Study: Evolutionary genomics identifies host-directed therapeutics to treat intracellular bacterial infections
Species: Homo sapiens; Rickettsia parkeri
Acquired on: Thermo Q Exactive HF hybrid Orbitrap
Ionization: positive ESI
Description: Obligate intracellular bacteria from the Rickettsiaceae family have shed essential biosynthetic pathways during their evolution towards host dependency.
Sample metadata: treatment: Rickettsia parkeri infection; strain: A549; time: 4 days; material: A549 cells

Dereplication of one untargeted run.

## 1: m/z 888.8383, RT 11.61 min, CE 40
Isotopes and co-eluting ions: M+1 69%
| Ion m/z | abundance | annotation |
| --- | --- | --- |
| 67.055 | 20 | C5H7+ |
| 69.071 | 21 | C5H9+ |
| 71.086 | 100 | C5H11+ |
| 81.071 | 20 | C6H9+ |
| 85.102 | 59 | C6H13+ |
| 95.086 | 20 | C7H11+ |
| 537.525 | 95 |  |
| 589.557 | 17 |  |
| 615.572 | 51 |  |
| 629.551 | 21 |  |
Result: Likely formula C57H106O5 ([M+NH4]+, ion C57H110NO5+). Class: Glycerolipids. (p = 0.97)

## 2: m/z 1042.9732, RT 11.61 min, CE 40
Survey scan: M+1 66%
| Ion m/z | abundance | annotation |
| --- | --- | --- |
| 85.102 | 12 | C6H13+ |
| 102.128 | 100 |  |
Result: Composition C67H128NO6+; not identified further. Class: Glycerolipids. (p = 0.90)

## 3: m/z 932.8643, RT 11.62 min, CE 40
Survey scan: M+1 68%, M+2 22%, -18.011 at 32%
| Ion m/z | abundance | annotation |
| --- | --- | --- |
| 67.055 | 69 | C5H7+ |
| 69.071 | 70 | C5H9+ |
| 81.071 | 74 | C6H9+ |
| 83.086 | 51 | C6H11+ |
| 95.086 | 80 | C7H11+ |
| 549.489 | 60 |  |
| 577.520 | 60 |  |
| 605.551 | 48 |  |
| 633.583 | 100 |  |
| 659.598 | 81 |  |
Result: [M+NH4]+ of TG 56:2, C59H110O6 (rule-based lipid annotation).

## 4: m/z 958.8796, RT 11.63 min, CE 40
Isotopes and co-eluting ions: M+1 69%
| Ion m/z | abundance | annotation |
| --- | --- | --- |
| 67.055 | 58 | C5H7+ |
| 69.071 | 56 | C5H9+ |
| 81.071 | 62 | C6H9+ |
| 83.086 | 38 | C6H11+ |
| 95.086 | 56 | C7H11+ |
| 97.102 | 24 | C7H13+ |
| 575.504 | 38 |  |
| 603.535 | 30 |  |
| 659.599 | 100 |  |
| 687.629 | 42 |  |
Result: triacylglycerol; TG 58:3; C61H112O6; [M+NH4]+.

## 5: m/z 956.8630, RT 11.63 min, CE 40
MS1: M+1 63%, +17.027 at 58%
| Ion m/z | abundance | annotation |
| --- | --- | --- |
| 67.055 | 90 | C5H7+ |
| 69.071 | 49 | C5H9+ |
| 79.055 | 60 | C6H7+ |
| 81.071 | 100 | C6H9+ |
| 91.055 | 46 | C7H7+ |
| 93.071 | 55 | C7H9+ |
| 95.086 | 77 | C7H11+ |
| 633.581 | 88 |  |
| 635.600 | 42 | C41H79O4+ |
| 657.582 | 46 |  |
Result: Likely formula C61H110O6 ([M+NH4]+, ion C61H114NO6+). Class: Glycerolipids. (p = 0.99)

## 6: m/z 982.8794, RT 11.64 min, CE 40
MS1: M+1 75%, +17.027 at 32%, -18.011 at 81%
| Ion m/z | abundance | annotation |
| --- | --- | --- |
| 69.071 | 50 | C5H9+ |
| 79.055 | 60 | C6H7+ |
| 81.071 | 100 | C6H9+ |
| 91.055 | 69 | C7H7+ |
| 93.071 | 62 | C7H9+ |
| 95.086 | 79 | C7H11+ |
| 105.071 | 37 | C8H9+ |
| 121.102 | 40 | C9H13+ |
| 659.598 | 58 |  |
| 661.614 | 77 |  |
Result: Composition C63H116NO6+; not identified further. Class: Glycerolipids. (p = 0.99)

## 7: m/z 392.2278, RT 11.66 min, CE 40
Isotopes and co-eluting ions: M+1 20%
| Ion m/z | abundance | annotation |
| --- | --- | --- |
| 69.034 | 10 | C4H5O+ |
| 113.060 | 100 | C6H9O2+ |
| 149.024 | 3 |  |
Result: Likely formula C18H30O8 ([M+NH4]+, ion C18H34NO8+). (p = 0.98).
Candidates for C18H30O8 [M+NH4]+, with the chance of each: C=C(C)C(=O)OCCOCCOCCOCCOCCOC(=O)C(=C)C (0.53); something else (0.47)

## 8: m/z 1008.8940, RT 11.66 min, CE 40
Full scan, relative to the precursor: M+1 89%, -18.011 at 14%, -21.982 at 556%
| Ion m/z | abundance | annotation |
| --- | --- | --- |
| 79.055 | 67 | C6H7+ |
| 81.071 | 100 | C6H9+ |
| 91.055 | 67 | C7H7+ |
| 93.071 | 62 | C7H9+ |
| 95.086 | 85 | C7H11+ |
| 105.070 | 39 | C8H9+ |
| 121.102 | 45 | C9H13+ |
| 659.599 | 46 |  |
| 661.615 | 46 | C43H81O4+ |
| 687.628 | 80 |  |
Result: Composition C65H118NO6+; not identified further. Class: Glycerolipids. (p = 0.98)

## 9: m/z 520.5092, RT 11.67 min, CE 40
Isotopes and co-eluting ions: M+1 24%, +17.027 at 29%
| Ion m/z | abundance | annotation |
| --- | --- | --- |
| 55.055 | 31 | C4H7+ |
| 67.055 | 33 | C5H7+ |
| 69.071 | 27 | C5H9+ |
| 79.055 | 30 | C6H7+ |
| 81.071 | 22 | C6H9+ |
| 82.066 | 22 | C5H8N+ |
| 264.269 | 100 |  |
| 280.264 | 45 | C18H34NO+ |
| 502.499 | 73 |  |
| 520.511 | 91 | precursor |
Result: Cer 18:1;O2/16:0, C34H67NO3, [M+H-H2O]+; ceramide by its class-specific fragments.

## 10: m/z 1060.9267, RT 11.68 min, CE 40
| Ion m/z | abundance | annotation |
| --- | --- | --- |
| 79.055 | 70 | C6H7+ |
| 81.071 | 100 | C6H9+ |
| 83.086 | 39 | C6H11+ |
| 91.055 | 82 | C7H7+ |
| 93.071 | 66 | C7H9+ |
| 95.086 | 90 | C7H11+ |
| 105.071 | 46 | C8H9+ |
| 121.102 | 41 | C9H13+ |
| 687.631 | 87 | C45H83O4+ |
| 713.647 | 46 | C47H85O4+ |
Result: Likely formula C69H118O6 ([M+NH4]+, ion C69H122NO6+). Class: Glycerolipids. (p = 0.92)

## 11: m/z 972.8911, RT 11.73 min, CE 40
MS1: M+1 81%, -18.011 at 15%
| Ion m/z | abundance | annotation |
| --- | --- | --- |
| 69.071 | 35 | C5H9+ |
| 81.071 | 50 | C6H9+ |
| 83.086 | 25 | C6H11+ |
| 85.102 | 23 | C6H13+ |
| 88.113 | 62 |  |
| 95.086 | 48 | C7H11+ |
| 102.128 | 100 |  |
| 563.502 | 27 |  |
| 673.613 | 59 |  |
| 685.614 | 25 |  |
Result: Composition C62H118NO6+; not identified further. Class: Glycerolipids. (p = 0.98)

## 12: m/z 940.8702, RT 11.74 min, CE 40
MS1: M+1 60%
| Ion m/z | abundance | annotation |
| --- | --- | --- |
| 67.055 | 33 | C5H7+ |
| 69.071 | 23 | C5H9+ |
| 71.086 | 100 | C5H11+ |
| 79.055 | 20 | C6H7+ |
| 81.071 | 32 | C6H9+ |
| 85.102 | 56 | C6H13+ |
| 95.086 | 28 | C7H11+ |
| 565.557 | 26 | C37H73O3+ |
| 593.588 | 40 |  |
| 657.583 | 27 |  |
Result: Composition C61H114NO5+; not identified further. Another ion of the same compound would help confirm this. (p = 0.95)
